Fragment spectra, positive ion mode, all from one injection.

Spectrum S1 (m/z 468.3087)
strong (>30%): 327.2893 468.3109 [C22H47NO7P+ (precursor)]
medium (5-30%): 328.2937 450.3019 313.2712 [C19H37O3+] 466.3360 296.2920 [C19H38NO+] 465.3166 216.0606 155.0116 407.2524 [C20H40O6P+] 128.0673
weak (<5%): 85.1017 142.0179
ID: Fragments are those of a lysophosphatidylethanolamine. Mass fits LPE 17:0, C22H46NO7P, as [M+H]+. Retention 6.0 min.

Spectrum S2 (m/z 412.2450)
strong (>30%): 271.2260 [C16H31O3+]
medium (5-30%): 412.2474 [C18H39NO7P+ (precursor)] 357.2646 149.0593 [C9H9O2+] 351.2031 240.2305 [C15H30NO+] 195.1249 [C11H17NO2+•] 402.2452 203.1749 358.2797 276.1873 363.1425 332.2838 312.1041
ID: Fragments are those of a lysophosphatidylethanolamine. Mass fits LPE 13:0, C18H38NO7P, as [M+H]+. The spectrum gives chain length, not branching or attachment site. Retention 4.9 min.

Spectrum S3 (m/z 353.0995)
strong (>30%): 233.0780 [C11H14NaO4+] 353.0991 [C18H18NaO6+ (precursor)]
medium (5-30%): 234.0814
ID: Likely formula C18H18O6 ([M+Na]+, ion C18H18NaO6+). Confidence 0.98. Retention 5.5 min.
Ranked candidates for C18H18O6 [M+Na]+: 4-(2-hydroxybenzoyl)oxybutyl 2-hydroxybenzoate, O=C(OCCCCOC(=O)c1ccccc1O)c1ccccc1O (in silico) 15% | 3-(2-hydroxybenzoyl)oxybutyl 2-hydroxybenzoate, CC(CCOC(=O)c1ccccc1O)OC(=O)c1ccccc1O 5% | not listed 80%

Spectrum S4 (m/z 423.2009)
strong (>30%): 167.0690 [C9H11O3+]
medium (5-30%): 355.1529 [C21H23O5+] 168.0735 193.0860 181.0872 405.1888 [C22H29O7+] 163.0742 [C10H11O2+] 131.0476 [C9H7O+] 387.1704 151.0734 323.1254 [C20H19O4+] 237.1106 [C13H17O4+] 123.0459 423.2011 [C22H31O8+ (precursor)]
ID: Likely formula C22H30O8 ([M+H]+, ion C22H31O8+). Confidence 0.94. Retention 2.9 min.
Ranked candidates for C22H30O8 [M+H]+: 5,5'-Dimethoxysecoisolariciresinol, COc1cc(CC(CO)C(CO)Cc2cc(OC)c(O)c(OC)c2)cc(OC)c1O 53% | COc1cc(CC(O)C(O)CC(O)CCc2cc(OC)c(O)c(OC)c2)ccc1O 4% | not listed 43%

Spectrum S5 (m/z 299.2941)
strong (>30%): 95.0848 [C7H11+] 109.1003 [C8H13+] 81.0690 [C6H9+] 97.1004 [C7H13+]
medium (5-30%): 123.1157 [C9H15+] 137.1317 [C10H17+] 111.1160 [C8H15+] 83.0851 [C6H11+] 281.2804 151.1469 [C11H19+] 264.2739 125.1309 [C9H17+] 96.0888 110.1046
ID: Ion formula C19H39O2+; adduct and structure open. Confidence 1.00. Retention 6.9 min.

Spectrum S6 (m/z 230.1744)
strong (>30%): 184.1693 [C11H22NO+] 230.1733 [C12H24NO3+ (precursor)] 185.1721
medium (5-30%): 211.1337 105.0330 [C7H5O+] 166.1590 [C11H20N+] 86.0941 135.1174 193.1222 110.0373 194.1293 160.0753 178.0896 207.0781
ID: Ion formula C12H24NO3+; adduct and structure open. Class: Carboxylic acids and derivatives. Confidence 0.90. Retention 2.5 min.

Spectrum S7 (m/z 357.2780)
strong (>30%): 357.2771 [C24H37O2+ (precursor)] 163.0744 [C10H11O2+]
medium (5-30%): 221.1521 [C14H21O2+] 81.0675 161.1307 [C12H17+] 109.1001 [C8H13+] 105.0332 [C7H5O+] 149.1335 355.2550 201.1644 121.0996 [C9H13+] 339.2671 [C24H35O+] 135.1155 [C10H15+] 119.0846 [C9H11+]
ID: Ion formula C24H37O2+; adduct and structure open. Confidence 0.95. Retention 4.7 min.

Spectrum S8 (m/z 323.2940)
strong (>30%): 323.2943 [C21H39O2+ (precursor)]
medium (5-30%): 305.2829 [C21H37O+] 95.0841 [C7H11+] 287.2729 [C21H35+] 121.1000 [C9H13+] 321.2402 81.0682 87.0429 [C4H7O2+] 135.1162 [C10H15+] 109.1002 [C8H13+] 97.0992 83.0838 133.0993 123.1150
ID: Ion formula C21H39O2+; adduct and structure open. Confidence 0.99. Retention 6.6 min.

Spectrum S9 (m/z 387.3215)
strong (>30%): 115.0855 [C5H11N2O+] 387.3207 [C21H43N2O4+ (precursor)] 309.2582 369.3082 [C21H41N2O3+]
medium (5-30%): 351.3003 116.0697 [C5H10NO2+] 145.0992 370.3229 229.1591 355.2649 325.2484 149.0552 [C4H9N2O4+] 131.0834 163.0707 [C5H11N2O4+]
ID: Ion formula C21H43N2O4+; adduct and structure open. Confidence 0.91. Retention 5.0 min.

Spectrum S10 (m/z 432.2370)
strong (>30%): 119.0839 [C9H11+] 415.2123 135.0797 [C9H11O+] 281.1375 [C15H21O5+]
medium (5-30%): 430.2857 120.0854 107.0841 [C8H11+] 85.0273 [C4H5O2+] 136.0824 395.2965 390.1874 [C21H28NO6+] 221.1161 [C13H17O3+] 227.1628 [C13H23O3+] 240.0805
ID: Ion formula C24H34NO6+; adduct and structure open. Confidence 0.94. Retention 5.1 min.

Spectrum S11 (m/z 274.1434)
strong (>30%): 274.1425 [C16H20NO3+ (precursor)] 189.0545 [C11H9O3+]
medium (5-30%): 151.1219 161.0581 [C10H9O2+]
weak (<5%): 190.0547 147.0470 152.1078 123.0391 171.0432 [C11H7O2+] 191.1391 105.0345 262.1378 188.8741 235.2211
ID: Ion formula C16H20NO3+; adduct and structure open. Confidence 0.99. Retention 3.7 min.

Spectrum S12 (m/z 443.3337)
strong (>30%): 443.3340 [C23H48NaO6+ (precursor)]
medium (5-30%): 165.0905 [C10H13O2+]
weak (<5%): 441.3207 166.0898 137.0958 [C9H13O+]
ID: Likely formula C23H48O6 ([M+Na]+, ion C23H48NaO6+). Class: Organooxygen compounds. This ion alone may not settle the call. Confidence 0.90. Retention 6.6 min.

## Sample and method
Sample origin: Homo sapiens
MS platform: maXis
Preparation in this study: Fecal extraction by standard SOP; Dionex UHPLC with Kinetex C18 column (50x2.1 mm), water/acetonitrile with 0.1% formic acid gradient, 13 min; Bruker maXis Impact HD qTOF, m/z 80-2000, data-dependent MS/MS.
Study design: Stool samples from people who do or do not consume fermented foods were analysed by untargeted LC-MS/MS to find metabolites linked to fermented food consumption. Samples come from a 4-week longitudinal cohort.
Material: feces
Data set: Danone fermentation study
Repository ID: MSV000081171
